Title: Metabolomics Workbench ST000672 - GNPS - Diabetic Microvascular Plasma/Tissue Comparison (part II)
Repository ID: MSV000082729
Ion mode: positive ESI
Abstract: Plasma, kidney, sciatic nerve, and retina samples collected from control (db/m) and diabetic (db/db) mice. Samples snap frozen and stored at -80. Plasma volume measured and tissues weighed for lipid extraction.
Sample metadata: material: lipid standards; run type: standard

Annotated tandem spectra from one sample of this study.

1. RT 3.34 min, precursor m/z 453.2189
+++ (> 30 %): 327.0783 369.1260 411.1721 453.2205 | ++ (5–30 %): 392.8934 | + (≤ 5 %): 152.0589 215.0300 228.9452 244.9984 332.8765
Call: Composition C27H34O4P+; not identified further. Estimated probability 0.99.
Assigned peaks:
453.2205: C27H34O4P+ (precursor)
411.1721: C24H28O4P+ loss of C3H6
369.1260: C21H22O4P+ loss of C6H12
327.0783: C18H16O4P+ loss of C9H18

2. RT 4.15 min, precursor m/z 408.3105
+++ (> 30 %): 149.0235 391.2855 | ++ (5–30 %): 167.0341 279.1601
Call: Likely formula C24H38O4 ([M+NH4]+, ion C24H42NO4+). Likely class: Benzene and substituted derivatives. Estimated probability 0.96.
Ranked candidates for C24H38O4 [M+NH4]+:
Bis(2-ethylhexyl) terephthalate, CCCCC(CC)COC(=O)c1ccc(C(=O)OCC(CC)CCCC)cc1 (43%)
bis(2-ethylhexyl) benzene-1,3-dicarboxylate, CCCCC(CC)COC(=O)c1cccc(C(=O)OCC(CC)CCCC)c1 (5%)
other (52%)
Assigned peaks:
391.2855: C24H39O4+ loss of NH3
279.1601: C16H23O4+ loss of C8H19N
167.0341: C8H7O4+
149.0235: C8H5O3+

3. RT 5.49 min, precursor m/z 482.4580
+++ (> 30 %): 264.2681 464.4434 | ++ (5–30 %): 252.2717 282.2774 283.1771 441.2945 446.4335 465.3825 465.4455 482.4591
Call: Cer 18:1;O2/12:0, C30H59NO3, [M+H]+; ceramide by its class-specific fragments. Double-bond positions are not determined.
Assigned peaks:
482.4591: C30H60NO3+ (precursor)
464.4434: C30H58NO2+ loss of H2O
446.4335: C30H56NO+ loss of 2 H2O
282.2774: C18H36NO+
264.2681: C18H34N+

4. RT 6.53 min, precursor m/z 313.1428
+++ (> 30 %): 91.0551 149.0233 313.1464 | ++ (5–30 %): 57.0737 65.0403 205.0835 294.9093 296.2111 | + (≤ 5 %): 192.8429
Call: [M+H]+ of C19H20O4: Benzyl butyl phthalate, CCCCOC(=O)c1ccccc1C(=O)OCc1ccccc1, or an isomer much like it. Likely class: Benzene and substituted derivatives. Estimated probability 0.95.
Ranked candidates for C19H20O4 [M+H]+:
Benzyl butyl phthalate, CCCCOC(=O)c1ccccc1C(=O)OCc1ccccc1 (41%)
other (59%)
Assigned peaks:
313.1464: C19H21O4+ (precursor)
149.0233: C8H5O3+ loss of C11H16O
91.0551: C7H7+

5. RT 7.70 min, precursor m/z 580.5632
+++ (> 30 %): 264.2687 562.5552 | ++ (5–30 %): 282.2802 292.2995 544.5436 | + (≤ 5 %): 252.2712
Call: [M+H]+ of Cer 18:1;O2/19:0, C37H73NO3 (rule-based lipid annotation).
Assigned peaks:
562.5552: C37H72NO2+ loss of H2O
544.5436: C37H70NO+ loss of 2 H2O
292.2995: C20H38N+
282.2802: C18H36NO+
264.2687: C18H34N+
252.2712: C17H34N+

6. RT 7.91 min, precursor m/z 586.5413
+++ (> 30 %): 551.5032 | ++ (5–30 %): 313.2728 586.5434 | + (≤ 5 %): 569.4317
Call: Likely formula C35H68O5 ([M+NH4]+, ion C35H72NO5+). Likely class: Glycerolipids. Estimated probability 0.98.
Assigned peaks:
586.5434: C35H72NO5+ (precursor)
551.5032: C35H67O4+ loss of H2O + NH3
313.2728: C19H37O3+

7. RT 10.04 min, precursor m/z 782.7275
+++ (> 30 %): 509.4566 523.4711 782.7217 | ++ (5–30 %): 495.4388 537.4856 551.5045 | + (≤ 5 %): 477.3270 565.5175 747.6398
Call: Ion formula probably C48H96NO6+.
Assigned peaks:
782.7217: C48H96NO6+ (precursor)
565.5175: C36H69O4+
551.5045: C35H67O4+
537.4856: C34H65O4+
523.4711: C33H63O4+
509.4566: C32H61O4+
495.4388: C31H59O4+

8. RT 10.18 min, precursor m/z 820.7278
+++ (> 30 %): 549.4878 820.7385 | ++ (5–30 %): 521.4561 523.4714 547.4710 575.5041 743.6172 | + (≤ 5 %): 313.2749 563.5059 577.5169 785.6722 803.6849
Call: Likely formula C51H94O6 ([M+NH4]+, ion C51H98NO6+). Likely class: Glycerolipids. Estimated probability 0.94.
Assigned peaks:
820.7385: C51H98NO6+ (precursor)
577.5169: C37H69O4+
575.5041: C37H67O4+
563.5059: C36H67O4+
549.4878: C35H65O4+
547.4710: C35H63O4+
523.4714: C33H63O4+
521.4561: C33H61O4+
313.2749: C19H37O3+

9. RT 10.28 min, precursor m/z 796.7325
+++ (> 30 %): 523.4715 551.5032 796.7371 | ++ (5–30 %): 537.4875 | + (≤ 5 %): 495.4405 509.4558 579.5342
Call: Likely formula C49H94O6 ([M+NH4]+, ion C49H98NO6+). Likely class: Glycerolipids. Estimated probability 0.95.
Assigned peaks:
796.7371: C49H98NO6+ (precursor)
579.5342: C37H71O4+
551.5032: C35H67O4+
537.4875: C34H65O4+
523.4715: C33H63O4+
509.4558: C32H61O4+
495.4405: C31H59O4+

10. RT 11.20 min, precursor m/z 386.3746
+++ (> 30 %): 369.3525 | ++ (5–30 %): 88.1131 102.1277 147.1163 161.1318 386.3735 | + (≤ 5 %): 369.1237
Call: Composition C27H48N+; not identified further. Likely class: Steroids and steroid derivatives. Estimated probability 1.00.
Ranked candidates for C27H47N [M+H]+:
CC(C)CCCC(C)C1CCC2C3CC=C4CC(N)CCC4(C)C3CCC12C (46%)
CC(C)CCCCC1C(C)CC2C3CC=C4CC(N)CCC4(C)C3CCC12C (4%)
CC(C)CCCC(C)C1CCC2C1(C)CCC1C3(C)CCCCC3=CCC12N (4%)
other (46%)
Assigned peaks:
369.3525: C27H45+ loss of NH3
161.1318: C12H17+
147.1163: C11H15+
102.1277: C6H16N+
88.1131: C5H14N+

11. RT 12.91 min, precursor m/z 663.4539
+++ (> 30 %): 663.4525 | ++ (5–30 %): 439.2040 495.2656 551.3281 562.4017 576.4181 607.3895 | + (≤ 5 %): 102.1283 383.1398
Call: Ion formula probably C42H64O4P+. Another ion of the same compound would help confirm this. Estimated probability 0.68.
Assigned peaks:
663.4525: C42H64O4P+ (precursor)
607.3895: C38H56O4P+ loss of C4H8
551.3281: C34H48O4P+ loss of C8H16
495.2656: C30H40O4P+ loss of C12H24
439.2040: C26H32O4P+
383.1398: C22H24O4P+

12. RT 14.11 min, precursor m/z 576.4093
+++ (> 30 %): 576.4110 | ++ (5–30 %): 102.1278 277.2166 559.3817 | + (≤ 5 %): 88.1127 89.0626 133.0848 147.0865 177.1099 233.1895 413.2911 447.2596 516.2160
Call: Composition C30H58NO9+; not identified further. Estimated probability 0.96.
Assigned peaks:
576.4110: C30H58NO9+ (precursor)
559.3817: C30H55O9+ loss of NH3
447.2596: C22H39O9+ loss of C8H19N
413.2911: C23H41O6+ loss of C7H17NO3
277.2166: C18H29O2+
233.1895: C16H25O+
133.0848: C6H13O3+

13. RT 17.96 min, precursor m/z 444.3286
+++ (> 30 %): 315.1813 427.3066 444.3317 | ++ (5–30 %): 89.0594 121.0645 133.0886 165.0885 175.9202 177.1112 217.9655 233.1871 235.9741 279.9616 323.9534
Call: Likely formula C24H42O6 ([M+NH4]+, ion C24H46NO6+). Estimated probability 0.92.
Ranked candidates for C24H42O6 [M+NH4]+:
CC(C)(C)CC(C)(C)c1ccc(OCCOCCOCCOCCOCCO)cc1 (55%)
other (45%)
Assigned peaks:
444.3317: C24H46NO6+ (precursor)
427.3066: C24H43O6+ loss of NH3
315.1813: C16H27O6+ loss of C8H19N
121.0645: C8H9O+
